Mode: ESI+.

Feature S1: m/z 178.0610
91.0557 (17, C7H7+), 92.0508 (10, C6H6N+), 119.0493 (55), 133.0413 (13, C7H5N2O+), 135.0323 (13), 135.0552 (100, C7H7N2O+), 135.0934 (8), 136.0592 (9), 155.9745 (8), 161.0344 (22, C8H5N2O2+), 161.0732 (13), 163.0863 (25), 172.9524 (26), 178.0610 (49, C8H8N3O2+ precursor)
Call: Ion formula C8H8N3O2+; adduct and structure open. RT = 37 s

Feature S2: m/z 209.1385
89.0602 (67, C4H9O2+), 103.0757 (100, C5H11O2+), 104.0802 (8), 106.0654 (11), 123.0934 (25), 133.0860 (20), 147.1035 (9), 149.0607 (7), 149.0729 (46), 167.0837 (7), 192.0769 (10), 200.9190 (11), 203.9382 (21), 209.1403 (5, C9H21O5+ precursor)
Call: Ion formula C9H21O5+; adduct and structure open. Possibly formed in the source. RT = 119 s

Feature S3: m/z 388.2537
87.0445 (4, C4H7O2+), 89.0602 (100, C4H9O2+ from *CCOCCO), 90.0635 (6), 107.0707 (2), 131.0702 (1), 133.0859 (71), 134.0893 (5), 177.1120 (23, C8H17O4+ from *CCOCCOCCOCCO), 178.1153 (2), 221.1380 (3), 283.1745 (3), 327.2009 (3), 371.2271 (27, C16H35O9+), 372.2307 (7)
Call: [M+NH4]+ of C16H34O9: Octaethylene glycol, OCCOCCOCCOCCOCCOCCOCCOCCO. RT = 123 s.
Candidates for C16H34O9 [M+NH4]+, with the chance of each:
- Octaethylene glycol, OCCOCCOCCOCCOCCOCCOCCOCCO 0.90
- not listed 0.10

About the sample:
Source: Homo sapiens
Instrument: Q Exactive
Study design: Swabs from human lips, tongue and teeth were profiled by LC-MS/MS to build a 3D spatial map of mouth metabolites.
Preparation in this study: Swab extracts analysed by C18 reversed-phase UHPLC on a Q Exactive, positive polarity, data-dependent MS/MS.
Material: mouth swab
Method: C18 RP-UHPLC, Q Exactive, positive mode
Title: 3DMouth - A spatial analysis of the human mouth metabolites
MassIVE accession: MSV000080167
